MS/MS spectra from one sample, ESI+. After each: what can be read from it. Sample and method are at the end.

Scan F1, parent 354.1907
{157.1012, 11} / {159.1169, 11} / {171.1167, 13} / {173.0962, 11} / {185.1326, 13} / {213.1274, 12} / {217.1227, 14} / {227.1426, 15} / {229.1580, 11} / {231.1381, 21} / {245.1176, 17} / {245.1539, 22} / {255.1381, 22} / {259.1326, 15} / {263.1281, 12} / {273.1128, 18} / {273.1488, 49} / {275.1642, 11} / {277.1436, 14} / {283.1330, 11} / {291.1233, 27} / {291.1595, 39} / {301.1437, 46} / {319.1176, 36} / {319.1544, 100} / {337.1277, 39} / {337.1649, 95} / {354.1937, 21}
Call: C18H28NO6+; most likely C18H24O6 as [M+NH4]+. No structure assigned. It comes off at 5.9 min.
Peak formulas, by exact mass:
- 354.1937 C18H28NO6+ precursor
- 337.1649 C18H25O6+ loss of NH3
- 319.1544 C18H23O5+ loss of H2O + NH3
- 301.1437 C18H21O4+ loss of 2 H2O + NH3
- 291.1595 C17H23O4+ loss of CH5NO2
- 291.1233 C16H19O5+ loss of C2H9NO
- 283.1330 C18H19O3+ loss of H9NO3
- 277.1436 C16H21O4+ loss of C2H7NO2
- 275.1642 C17H23O3+ loss of CH5NO3
- 273.1488 C17H21O3+ loss of CH7NO3
- 273.1128 C16H17O4+ loss of C2H11NO2
- 263.1281 C15H19O4+ loss of C3H9NO2
- 255.1381 C17H19O2+ loss of CH9NO4
- 245.1539 C16H21O2+
- 245.1176 C15H17O3+
- 231.1381 C15H19O2+
- 217.1227 C14H17O2+
- 213.1274 C15H17O+
- 185.1326 C14H17+
- 171.1167 C13H15+
- 159.1169 C12H15+

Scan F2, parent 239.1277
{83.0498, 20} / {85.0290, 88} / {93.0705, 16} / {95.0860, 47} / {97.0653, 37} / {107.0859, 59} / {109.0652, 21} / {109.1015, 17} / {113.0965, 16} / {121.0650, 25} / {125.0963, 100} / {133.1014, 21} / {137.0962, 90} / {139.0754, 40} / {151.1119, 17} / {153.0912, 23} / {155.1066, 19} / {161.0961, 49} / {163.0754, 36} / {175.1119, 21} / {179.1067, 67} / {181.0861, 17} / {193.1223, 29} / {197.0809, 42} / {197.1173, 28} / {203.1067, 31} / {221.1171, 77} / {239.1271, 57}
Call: Unknown. It comes off at 6.1 min.

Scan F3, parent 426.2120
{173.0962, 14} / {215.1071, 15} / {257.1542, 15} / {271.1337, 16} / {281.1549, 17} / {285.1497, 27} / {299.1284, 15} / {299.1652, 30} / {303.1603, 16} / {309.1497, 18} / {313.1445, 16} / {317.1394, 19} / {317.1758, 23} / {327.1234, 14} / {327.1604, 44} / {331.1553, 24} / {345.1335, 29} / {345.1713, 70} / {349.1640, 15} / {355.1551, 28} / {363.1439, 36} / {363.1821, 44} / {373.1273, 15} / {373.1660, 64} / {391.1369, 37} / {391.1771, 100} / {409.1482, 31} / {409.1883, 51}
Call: C21H32NO8+; most likely C21H28O8 as [M+NH4]+. No structure assigned. It comes off at 6.1 min.
Peak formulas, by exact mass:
- 409.1883 C21H29O8+ loss of NH3
- 391.1771 C21H27O7+ loss of H2O + NH3
- 373.1660 C21H25O6+ loss of 2 H2O + NH3
- 363.1821 C20H27O6+ loss of CH5NO2
- 363.1439 C19H23O7+ loss of C2H9NO
- 355.1551 C21H23O5+ loss of H9NO3
- 345.1713 C20H25O5+ loss of CH7NO3
- 345.1335 C19H21O6+ loss of C2H11NO2
- 331.1553 C19H23O5+ loss of C2H9NO3
- 327.1604 C20H23O4+ loss of CH9NO4
- 327.1234 C19H19O5+ loss of C2H13NO3
- 317.1758 C19H25O4+
- 317.1394 C18H21O5+
- 313.1445 C19H21O4+
- 309.1497 C20H21O3+
- 303.1603 C18H23O4+
- 299.1652 C19H23O3+
- 299.1284 C18H19O4+
- 285.1497 C18H21O3+
- 281.1549 C19H21O2+
- 257.1542 C17H21O2+
- 215.1071 C14H15O2+

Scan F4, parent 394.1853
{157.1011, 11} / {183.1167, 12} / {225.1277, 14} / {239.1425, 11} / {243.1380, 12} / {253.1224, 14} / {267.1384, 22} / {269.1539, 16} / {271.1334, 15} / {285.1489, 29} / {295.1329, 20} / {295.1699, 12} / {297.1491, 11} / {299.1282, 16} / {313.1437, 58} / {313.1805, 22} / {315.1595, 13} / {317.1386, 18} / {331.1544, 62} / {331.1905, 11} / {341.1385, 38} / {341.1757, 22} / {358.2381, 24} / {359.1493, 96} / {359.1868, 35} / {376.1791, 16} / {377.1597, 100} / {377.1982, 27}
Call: C20H28NO7+; most likely C20H24O7 as [M+NH4]+. No structure assigned. It comes off at 6.2 min.
Peak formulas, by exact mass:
- 377.1597 C20H25O7+ loss of NH3
- 359.1493 C20H23O6+ loss of H2O + NH3
- 341.1385 C20H21O5+ loss of 2 H2O + NH3
- 331.1544 C19H23O5+ loss of CH5NO2
- 317.1386 C18H21O5+ loss of C2H7NO2
- 315.1595 C19H23O4+ loss of CH5NO3
- 313.1437 C19H21O4+ loss of CH7NO3
- 299.1282 C18H19O4+ loss of C2H9NO3
- 297.1491 C19H21O3+ loss of CH7NO4
- 295.1329 C19H19O3+ loss of CH9NO4
- 285.1489 C18H21O3+
- 271.1334 C17H19O3+
- 269.1539 C18H21O2+
- 267.1384 C18H19O2+
- 253.1224 C17H17O2+
- 243.1380 C16H19O2+
- 225.1277 C16H17O+
- 183.1167 C14H15+

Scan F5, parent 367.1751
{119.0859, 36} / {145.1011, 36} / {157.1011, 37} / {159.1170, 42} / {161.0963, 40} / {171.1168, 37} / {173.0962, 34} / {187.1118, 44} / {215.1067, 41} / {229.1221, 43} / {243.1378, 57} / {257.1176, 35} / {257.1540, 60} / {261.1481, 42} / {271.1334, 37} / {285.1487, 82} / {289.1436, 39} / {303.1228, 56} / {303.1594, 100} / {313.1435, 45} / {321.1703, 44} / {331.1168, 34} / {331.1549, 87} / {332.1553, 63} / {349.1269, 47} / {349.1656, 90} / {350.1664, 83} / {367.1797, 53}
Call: Not annotated. It comes off at 5.8 min.

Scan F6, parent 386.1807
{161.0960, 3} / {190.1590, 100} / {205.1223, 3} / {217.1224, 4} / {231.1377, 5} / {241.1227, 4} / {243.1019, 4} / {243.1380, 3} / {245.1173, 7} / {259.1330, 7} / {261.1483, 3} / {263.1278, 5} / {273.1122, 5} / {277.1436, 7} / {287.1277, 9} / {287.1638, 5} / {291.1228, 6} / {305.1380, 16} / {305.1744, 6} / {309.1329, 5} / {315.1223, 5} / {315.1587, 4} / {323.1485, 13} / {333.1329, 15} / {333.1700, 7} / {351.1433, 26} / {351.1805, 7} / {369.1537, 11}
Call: The ion is C18H28NO8+. It comes off at 5.8 min.
Peak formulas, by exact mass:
- 291.1228 C16H19O5+ loss of C2H9NO3
- 287.1277 C17H19O4+ loss of CH9NO4
- 277.1436 C16H21O4+
- 273.1122 C16H17O4+
- 263.1278 C15H19O4+
- 259.1330 C16H19O3+
- 245.1173 C15H17O3+
- 217.1224 C14H17O2+
- 190.1590 C13H20N+

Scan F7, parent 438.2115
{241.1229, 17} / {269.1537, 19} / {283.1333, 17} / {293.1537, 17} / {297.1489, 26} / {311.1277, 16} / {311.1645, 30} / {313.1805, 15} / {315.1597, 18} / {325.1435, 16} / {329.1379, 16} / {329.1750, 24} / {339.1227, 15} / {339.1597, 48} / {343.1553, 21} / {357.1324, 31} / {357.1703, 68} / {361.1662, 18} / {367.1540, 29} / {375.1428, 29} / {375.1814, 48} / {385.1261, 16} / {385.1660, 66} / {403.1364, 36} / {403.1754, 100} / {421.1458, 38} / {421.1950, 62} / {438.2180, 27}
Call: C22H32NO8+; most likely C22H28O8 as [M+NH4]+. No structure assigned. It comes off at 5.9 min.
Peak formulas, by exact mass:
- 438.2180 C22H32NO8+ precursor
- 403.1754 C22H27O7+ loss of H2O + NH3
- 385.1660 C22H25O6+ loss of 2 H2O + NH3
- 375.1814 C21H27O6+ loss of CH5NO2
- 367.1540 C22H23O5+ loss of H9NO3
- 361.1662 C20H25O6+ loss of C2H7NO2
- 357.1703 C21H25O5+ loss of CH7NO3
- 343.1553 C20H23O5+ loss of C2H9NO3
- 339.1597 C21H23O4+ loss of CH9NO4
- 339.1227 C20H19O5+ loss of C2H13NO3
- 329.1750 C20H25O4+
- 325.1435 C20H21O4+
- 315.1597 C19H23O4+
- 313.1805 C20H25O3+
- 311.1645 C20H23O3+
- 297.1489 C19H21O3+
- 293.1537 C20H21O2+
- 269.1537 C18H21O2+
- 241.1229 C16H17O2+

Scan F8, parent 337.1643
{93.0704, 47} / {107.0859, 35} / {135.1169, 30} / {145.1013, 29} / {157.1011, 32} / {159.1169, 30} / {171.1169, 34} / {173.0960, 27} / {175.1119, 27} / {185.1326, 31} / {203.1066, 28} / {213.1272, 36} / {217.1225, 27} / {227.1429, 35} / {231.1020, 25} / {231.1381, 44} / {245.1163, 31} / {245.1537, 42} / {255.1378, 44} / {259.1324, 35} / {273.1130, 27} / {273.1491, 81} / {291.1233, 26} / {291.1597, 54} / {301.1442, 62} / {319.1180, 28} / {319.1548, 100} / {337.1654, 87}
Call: C18H25O6+; most likely C18H24O6 as [M+H]+. No structure assigned. It comes off at 5.8 min.
Peak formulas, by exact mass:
- 337.1654 C18H25O6+ precursor
- 319.1548 C18H23O5+ loss of H2O
- 301.1442 C18H21O4+ loss of 2 H2O
- 291.1597 C17H23O4+ loss of CH2O2
- 291.1233 C16H19O5+ loss of C2H6O
- 273.1491 C17H21O3+ loss of CH2O2 + H2O
- 273.1130 C16H17O4+ loss of C2H8O2
- 245.1537 C16H21O2+ loss of C2H4O4
- 231.1381 C15H19O2+
- 231.1020 C14H15O3+
- 227.1429 C16H19O+
- 217.1225 C14H17O2+
- 213.1272 C15H17O+
- 203.1066 C13H15O2+
- 185.1326 C14H17+
- 175.1119 C12H15O+
- 171.1169 C13H15+
- 159.1169 C12H15+
- 135.1169 C10H15+
- 107.0859 C8H11+
- 93.0704 C7H9+

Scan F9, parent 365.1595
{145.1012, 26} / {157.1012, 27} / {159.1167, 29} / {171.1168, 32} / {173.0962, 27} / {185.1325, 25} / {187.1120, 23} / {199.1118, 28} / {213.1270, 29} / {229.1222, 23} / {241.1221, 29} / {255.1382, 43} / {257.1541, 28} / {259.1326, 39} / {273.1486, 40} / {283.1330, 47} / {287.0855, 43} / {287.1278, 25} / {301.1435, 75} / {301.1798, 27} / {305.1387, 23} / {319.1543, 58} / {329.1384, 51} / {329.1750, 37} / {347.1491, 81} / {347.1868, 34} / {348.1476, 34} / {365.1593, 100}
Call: The ion is C19H25O7+. It comes off at 6.0 min.
Peak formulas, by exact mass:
- 365.1593 C19H25O7+ precursor
- 347.1491 C19H23O6+ loss of H2O
- 329.1384 C19H21O5+ loss of 2 H2O
- 319.1543 C18H23O5+ loss of CH2O2
- 305.1387 C17H21O5+ loss of C2H4O2
- 301.1435 C18H21O4+ loss of CH2O2 + H2O
- 287.1278 C17H19O4+ loss of C2H6O3
- 283.1330 C18H19O3+ loss of CH6O4
- 273.1486 C17H21O3+ loss of C2H4O4
- 257.1541 C17H21O2+
- 255.1382 C17H19O2+
- 229.1222 C15H17O2+
- 199.1118 C14H15O+
- 187.1120 C13H15O+
- 185.1325 C14H17+
- 171.1168 C13H15+
- 159.1167 C12H15+

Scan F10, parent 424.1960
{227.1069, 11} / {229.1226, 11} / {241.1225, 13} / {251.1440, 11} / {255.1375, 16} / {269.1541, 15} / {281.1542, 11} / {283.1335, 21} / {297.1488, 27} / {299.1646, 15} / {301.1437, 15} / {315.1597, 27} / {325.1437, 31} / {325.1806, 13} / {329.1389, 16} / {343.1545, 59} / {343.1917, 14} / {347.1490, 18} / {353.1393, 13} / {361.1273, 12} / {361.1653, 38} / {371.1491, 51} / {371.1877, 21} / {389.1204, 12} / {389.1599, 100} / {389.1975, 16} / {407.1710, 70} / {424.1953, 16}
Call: C21H30NO8+; most likely C21H26O8 as [M+NH4]+. No structure assigned. It comes off at 5.8 min.
Peak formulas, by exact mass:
- 424.1953 C21H30NO8+ precursor
- 407.1710 C21H27O8+ loss of NH3
- 389.1599 C21H25O7+ loss of H2O + NH3
- 371.1491 C21H23O6+ loss of 2 H2O + NH3
- 361.1653 C20H25O6+ loss of CH5NO2
- 353.1393 C21H21O5+ loss of H9NO3
- 347.1490 C19H23O6+ loss of C2H7NO2
- 343.1545 C20H23O5+ loss of CH7NO3
- 329.1389 C19H21O5+ loss of C2H9NO3
- 325.1437 C20H21O4+ loss of CH9NO4
- 315.1597 C19H23O4+
- 301.1437 C18H21O4+
- 299.1646 C19H23O3+
- 297.1488 C19H21O3+
- 283.1335 C18H19O3+
- 281.1542 C19H21O2+
- 269.1541 C18H21O2+
- 251.1440 C18H19O+
- 241.1225 C16H17O2+
- 229.1226 C15H17O2+
- 227.1069 C15H15O2+

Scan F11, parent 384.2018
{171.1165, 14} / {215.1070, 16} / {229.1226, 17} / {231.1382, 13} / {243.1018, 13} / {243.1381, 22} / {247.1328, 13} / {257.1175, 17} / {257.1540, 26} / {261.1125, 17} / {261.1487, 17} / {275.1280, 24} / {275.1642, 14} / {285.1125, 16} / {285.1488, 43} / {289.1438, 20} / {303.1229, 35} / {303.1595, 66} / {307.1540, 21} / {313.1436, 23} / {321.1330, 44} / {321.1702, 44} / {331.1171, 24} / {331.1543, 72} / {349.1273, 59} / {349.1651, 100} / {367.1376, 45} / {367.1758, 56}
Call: C19H30NO7+; most likely C19H26O7 as [M+NH4]+. No structure assigned. It comes off at 5.9 min.
Peak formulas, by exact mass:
- 367.1758 C19H27O7+ loss of NH3
- 349.1651 C19H25O6+ loss of H2O + NH3
- 331.1543 C19H23O5+ loss of 2 H2O + NH3
- 321.1702 C18H25O5+ loss of CH5NO2
- 313.1436 C19H21O4+ loss of H9NO3
- 307.1540 C17H23O5+ loss of C2H7NO2
- 303.1595 C18H23O4+ loss of CH7NO3
- 303.1229 C17H19O5+ loss of C2H11NO2
- 289.1438 C17H21O4+ loss of C2H9NO3
- 285.1488 C18H21O3+ loss of CH9NO4
- 285.1125 C17H17O4+ loss of C2H13NO3
- 275.1642 C17H23O3+
- 275.1280 C16H19O4+
- 261.1487 C16H21O3+
- 257.1540 C17H21O2+
- 257.1175 C16H17O3+
- 247.1328 C15H19O3+
- 243.1381 C16H19O2+
- 231.1382 C15H19O2+
- 171.1165 C13H15+

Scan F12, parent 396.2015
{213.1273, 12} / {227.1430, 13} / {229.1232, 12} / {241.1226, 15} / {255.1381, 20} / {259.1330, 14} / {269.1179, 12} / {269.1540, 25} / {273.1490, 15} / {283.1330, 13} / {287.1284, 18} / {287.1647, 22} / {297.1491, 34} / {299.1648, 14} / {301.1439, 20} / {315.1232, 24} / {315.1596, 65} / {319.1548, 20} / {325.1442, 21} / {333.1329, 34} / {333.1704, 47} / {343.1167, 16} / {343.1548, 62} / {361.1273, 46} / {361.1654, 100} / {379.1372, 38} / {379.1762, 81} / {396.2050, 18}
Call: C20H30NO7+; most likely C20H26O7 as [M+NH4]+. No structure assigned. It comes off at 6.1 min.
Peak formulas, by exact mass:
- 396.2050 C20H30NO7+ precursor
- 379.1762 C20H27O7+ loss of NH3
- 361.1654 C20H25O6+ loss of H2O + NH3
- 343.1548 C20H23O5+ loss of 2 H2O + NH3
- 333.1704 C19H25O5+ loss of CH5NO2
- 325.1442 C20H21O4+ loss of H9NO3
- 319.1548 C18H23O5+ loss of C2H7NO2
- 315.1596 C19H23O4+ loss of CH7NO3
- 315.1232 C18H19O5+ loss of C2H11NO2
- 301.1439 C18H21O4+ loss of C2H9NO3
- 299.1648 C19H23O3+ loss of CH7NO4
- 297.1491 C19H21O3+ loss of CH9NO4
- 287.1647 C18H23O3+
- 287.1284 C17H19O4+
- 283.1330 C18H19O3+
- 273.1490 C17H21O3+
- 269.1540 C18H21O2+
- 269.1179 C17H17O3+
- 259.1330 C16H19O3+
- 255.1381 C17H19O2+
- 229.1232 C15H17O2+
- 227.1430 C16H19O+
- 213.1273 C15H17O+

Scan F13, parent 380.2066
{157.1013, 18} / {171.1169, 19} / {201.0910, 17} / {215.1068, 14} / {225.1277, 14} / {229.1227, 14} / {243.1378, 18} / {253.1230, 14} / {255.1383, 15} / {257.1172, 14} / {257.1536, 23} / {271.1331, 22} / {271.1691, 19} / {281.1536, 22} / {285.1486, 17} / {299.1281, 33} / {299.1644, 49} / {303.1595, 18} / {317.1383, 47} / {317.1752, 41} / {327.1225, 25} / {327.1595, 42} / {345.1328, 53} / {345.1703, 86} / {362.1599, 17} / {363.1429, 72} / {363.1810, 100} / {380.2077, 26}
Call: C20H30NO6+; most likely C20H26O6 as [M+NH4]+. No structure assigned. It comes off at 6.2 min.
Peak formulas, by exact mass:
- 380.2077 C20H30NO6+ precursor
- 363.1810 C20H27O6+ loss of NH3
- 345.1703 C20H25O5+ loss of H2O + NH3
- 327.1595 C20H23O4+ loss of 2 H2O + NH3
- 317.1752 C19H25O4+ loss of CH5NO2
- 317.1383 C18H21O5+ loss of C2H9NO
- 303.1595 C18H23O4+ loss of C2H7NO2
- 299.1644 C19H23O3+ loss of CH7NO3
- 299.1281 C18H19O4+ loss of C2H11NO2
- 285.1486 C18H21O3+ loss of C2H9NO3
- 281.1536 C19H21O2+ loss of CH9NO4
- 271.1331 C17H19O3+
- 257.1536 C17H21O2+
- 255.1383 C17H19O2+
- 253.1230 C17H17O2+
- 229.1227 C15H17O2+
- 215.1068 C14H15O2+
- 201.0910 C13H13O2+
- 171.1169 C13H15+

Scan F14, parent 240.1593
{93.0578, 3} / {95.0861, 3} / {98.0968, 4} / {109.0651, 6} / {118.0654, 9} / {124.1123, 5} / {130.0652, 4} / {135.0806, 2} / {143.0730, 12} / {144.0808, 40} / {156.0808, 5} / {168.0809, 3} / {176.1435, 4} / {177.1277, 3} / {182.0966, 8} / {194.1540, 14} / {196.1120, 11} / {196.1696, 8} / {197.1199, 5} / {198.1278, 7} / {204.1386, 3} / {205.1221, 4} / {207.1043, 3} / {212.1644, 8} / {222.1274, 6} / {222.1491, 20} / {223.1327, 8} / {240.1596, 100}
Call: The ion is C13H22NO3+. It comes off at 6.2 min.
Peak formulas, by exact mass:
- 240.1596 C13H22NO3+ precursor
- 223.1327 C13H19O3+ loss of NH3
- 222.1491 C13H20NO2+ loss of H2O
- 212.1644 C12H22NO2+ loss of CO
- 205.1221 C13H17O2+ loss of H2O + NH3
- 204.1386 C13H18NO+ loss of 2 H2O
- 196.1696 C12H22NO+ loss of CO2
- 194.1540 C12H20NO+ loss of CH2O2
- 177.1277 C12H17O+ loss of CH5NO2
- 176.1435 C12H18N+ loss of CH2O2 + H2O
- 156.0808 C11H10N+ loss of C2H12O3
- 144.0808 C10H10N+ loss of C3H12O3
- 143.0730 C10H9N+•
- 135.0806 C9H11O+
- 130.0652 C9H8N+
- 124.1123 C8H14N+
- 118.0654 C8H8N+
- 109.0651 C7H9O+
- 98.0968 C6H12N+
- 95.0861 C7H11+

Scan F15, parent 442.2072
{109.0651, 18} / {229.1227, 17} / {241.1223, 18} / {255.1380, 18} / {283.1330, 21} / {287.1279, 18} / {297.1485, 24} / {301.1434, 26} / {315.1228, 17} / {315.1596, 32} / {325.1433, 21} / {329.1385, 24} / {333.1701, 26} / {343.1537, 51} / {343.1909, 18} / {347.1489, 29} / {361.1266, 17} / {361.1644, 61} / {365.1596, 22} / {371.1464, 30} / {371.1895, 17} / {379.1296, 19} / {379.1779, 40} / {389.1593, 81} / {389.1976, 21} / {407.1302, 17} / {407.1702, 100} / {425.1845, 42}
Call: C21H32NO9+; most likely C21H28O9 as [M+NH4]+. No structure assigned. It comes off at 6.0 min.
Peak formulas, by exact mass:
- 407.1702 C21H27O8+ loss of H2O + NH3
- 379.1779 C20H27O7+ loss of CH5NO2
- 365.1596 C19H25O7+ loss of C2H7NO2
- 347.1489 C19H23O6+ loss of C2H9NO3
- 333.1701 C19H25O5+
- 329.1385 C19H21O5+
- 315.1596 C19H23O4+
- 315.1228 C18H19O5+
- 301.1434 C18H21O4+
- 297.1485 C19H21O3+
- 283.1330 C18H19O3+
- 241.1223 C16H17O2+
- 229.1227 C15H17O2+
- 109.0651 C7H9O+

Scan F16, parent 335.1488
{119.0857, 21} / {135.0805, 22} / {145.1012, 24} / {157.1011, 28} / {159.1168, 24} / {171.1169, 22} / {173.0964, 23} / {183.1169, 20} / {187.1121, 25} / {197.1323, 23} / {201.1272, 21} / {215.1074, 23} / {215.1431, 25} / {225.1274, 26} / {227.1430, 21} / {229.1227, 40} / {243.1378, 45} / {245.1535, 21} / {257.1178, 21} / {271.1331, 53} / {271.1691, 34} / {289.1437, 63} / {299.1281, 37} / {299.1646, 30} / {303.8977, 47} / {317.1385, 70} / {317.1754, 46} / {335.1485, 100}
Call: The ion is C18H23O6+. It comes off at 6.2 min.
Peak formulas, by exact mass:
- 335.1485 C18H23O6+ precursor
- 317.1385 C18H21O5+ loss of H2O
- 299.1281 C18H19O4+ loss of 2 H2O
- 289.1437 C17H21O4+ loss of CH2O2
- 271.1331 C17H19O3+ loss of CH2O2 + H2O
- 257.1178 C16H17O3+ loss of C2H6O3
- 245.1535 C16H21O2+ loss of C2H2O4
- 229.1227 C15H17O2+
- 227.1430 C16H19O+
- 225.1274 C16H17O+
- 215.1431 C15H19O+
- 215.1074 C14H15O2+
- 201.1272 C14H17O+
- 197.1323 C15H17+
- 187.1121 C13H15O+
- 183.1169 C14H15+
- 171.1169 C13H15+
- 159.1168 C12H15+
- 135.0805 C9H11O+
- 119.0857 C9H11+

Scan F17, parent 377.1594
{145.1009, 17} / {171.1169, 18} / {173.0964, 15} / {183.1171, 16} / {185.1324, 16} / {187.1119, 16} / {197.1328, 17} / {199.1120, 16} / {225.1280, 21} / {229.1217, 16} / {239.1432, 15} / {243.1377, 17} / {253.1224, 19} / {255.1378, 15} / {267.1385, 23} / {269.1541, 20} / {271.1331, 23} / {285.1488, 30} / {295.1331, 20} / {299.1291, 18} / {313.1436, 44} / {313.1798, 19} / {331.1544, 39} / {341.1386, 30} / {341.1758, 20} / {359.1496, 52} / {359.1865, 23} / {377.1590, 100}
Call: The ion is C20H25O7+. It comes off at 6.1 min.
Peak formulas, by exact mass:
- 377.1590 C20H25O7+ precursor
- 359.1496 C20H23O6+ loss of H2O
- 341.1386 C20H21O5+ loss of 2 H2O
- 331.1544 C19H23O5+ loss of CH2O2
- 313.1436 C19H21O4+ loss of CH2O2 + H2O
- 299.1291 C18H19O4+ loss of C2H6O3
- 295.1331 C19H19O3+ loss of CH6O4
- 285.1488 C18H21O3+ loss of C2H4O4
- 271.1331 C17H19O3+
- 269.1541 C18H21O2+
- 267.1385 C18H19O2+
- 253.1224 C17H17O2+
- 239.1432 C17H19O+
- 225.1280 C16H17O+
- 199.1120 C14H15O+
- 197.1328 C15H17+
- 187.1119 C13H15O+
- 185.1324 C14H17+
- 183.1171 C14H15+
- 171.1169 C13H15+

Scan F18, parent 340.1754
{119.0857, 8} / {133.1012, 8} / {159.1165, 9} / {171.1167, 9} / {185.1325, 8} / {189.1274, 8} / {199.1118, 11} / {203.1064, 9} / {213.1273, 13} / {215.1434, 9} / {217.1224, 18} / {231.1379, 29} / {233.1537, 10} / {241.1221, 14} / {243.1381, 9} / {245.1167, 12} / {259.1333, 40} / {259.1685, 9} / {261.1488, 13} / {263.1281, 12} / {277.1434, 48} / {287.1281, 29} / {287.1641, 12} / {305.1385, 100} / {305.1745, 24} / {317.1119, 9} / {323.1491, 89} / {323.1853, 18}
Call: C17H26NO6+; most likely C17H22O6 as [M+NH4]+. No structure assigned. It comes off at 6.2 min.
Peak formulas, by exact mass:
- 323.1491 C17H23O6+ loss of NH3
- 305.1385 C17H21O5+ loss of H2O + NH3
- 287.1281 C17H19O4+ loss of 2 H2O + NH3
- 277.1434 C16H21O4+ loss of CH5NO2
- 263.1281 C15H19O4+ loss of C2H7NO2
- 261.1488 C16H21O3+ loss of CH5NO3
- 259.1333 C16H19O3+ loss of CH7NO3
- 243.1381 C16H19O2+ loss of CH7NO4
- 233.1537 C15H21O2+
- 231.1379 C15H19O2+
- 217.1224 C14H17O2+
- 215.1434 C15H19O+
- 213.1273 C15H17O+
- 203.1064 C13H15O2+
- 199.1118 C14H15O+
- 189.1274 C13H17O+
- 185.1325 C14H17+
- 171.1167 C13H15+
- 159.1165 C12H15+
- 119.0857 C9H11+

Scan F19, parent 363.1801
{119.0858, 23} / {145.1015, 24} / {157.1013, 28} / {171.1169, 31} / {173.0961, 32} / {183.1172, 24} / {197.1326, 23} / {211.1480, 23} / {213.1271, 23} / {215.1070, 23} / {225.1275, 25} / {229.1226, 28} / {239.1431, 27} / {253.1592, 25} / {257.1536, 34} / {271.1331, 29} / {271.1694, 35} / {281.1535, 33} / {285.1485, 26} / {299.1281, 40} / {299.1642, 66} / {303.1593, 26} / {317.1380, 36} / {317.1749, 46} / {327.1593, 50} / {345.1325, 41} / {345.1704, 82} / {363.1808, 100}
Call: The ion is C20H27O6+. It comes off at 6.2 min.
Peak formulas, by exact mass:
- 363.1808 C20H27O6+ precursor
- 345.1704 C20H25O5+ loss of H2O
- 327.1593 C20H23O4+ loss of 2 H2O
- 317.1749 C19H25O4+ loss of CH2O2
- 303.1593 C18H23O4+ loss of C2H4O2
- 299.1642 C19H23O3+ loss of CH2O2 + H2O
- 299.1281 C18H19O4+ loss of C2H8O2
- 285.1485 C18H21O3+ loss of C2H6O3
- 271.1694 C18H23O2+ loss of C2H4O4
- 271.1331 C17H19O3+ loss of C3H8O3
- 257.1536 C17H21O2+
- 253.1592 C18H21O+
- 239.1431 C17H19O+
- 229.1226 C15H17O2+
- 225.1275 C16H17O+
- 215.1070 C14H15O2+
- 211.1480 C16H19+
- 197.1326 C15H17+
- 183.1172 C14H15+
- 171.1169 C13H15+
- 119.0858 C9H11+

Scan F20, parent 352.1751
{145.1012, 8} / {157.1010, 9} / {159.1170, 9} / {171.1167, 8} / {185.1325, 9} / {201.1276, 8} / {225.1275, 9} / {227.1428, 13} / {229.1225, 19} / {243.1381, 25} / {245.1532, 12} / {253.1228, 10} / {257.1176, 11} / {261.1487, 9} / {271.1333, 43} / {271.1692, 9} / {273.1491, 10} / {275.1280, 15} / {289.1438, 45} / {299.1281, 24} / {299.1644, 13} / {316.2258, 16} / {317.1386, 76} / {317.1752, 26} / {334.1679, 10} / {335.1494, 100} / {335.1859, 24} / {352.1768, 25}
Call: C18H26NO6+; most likely C18H22O6 as [M+NH4]+. No structure assigned. It comes off at 6.1 min.
Peak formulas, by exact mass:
- 352.1768 C18H26NO6+ precursor
- 335.1494 C18H23O6+ loss of NH3
- 317.1386 C18H21O5+ loss of H2O + NH3
- 299.1281 C18H19O4+ loss of 2 H2O + NH3
- 289.1438 C17H21O4+ loss of CH5NO2
- 275.1280 C16H19O4+ loss of C2H7NO2
- 273.1491 C17H21O3+ loss of CH5NO3
- 271.1333 C17H19O3+ loss of CH7NO3
- 261.1487 C16H21O3+ loss of C2H5NO3
- 257.1176 C16H17O3+ loss of C2H9NO3
- 253.1228 C17H17O2+ loss of CH9NO4
- 243.1381 C16H19O2+
- 229.1225 C15H17O2+
- 225.1275 C16H17O+
- 201.1276 C14H17O+
- 185.1325 C14H17+
- 171.1167 C13H15+
- 159.1170 C12H15+

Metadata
Source given for the study: environmental samples
Acquired on: Q Exactive
Preparation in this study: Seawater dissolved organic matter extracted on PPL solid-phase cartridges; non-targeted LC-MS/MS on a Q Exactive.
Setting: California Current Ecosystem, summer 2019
Extract: PPL solid-phase extraction
Material: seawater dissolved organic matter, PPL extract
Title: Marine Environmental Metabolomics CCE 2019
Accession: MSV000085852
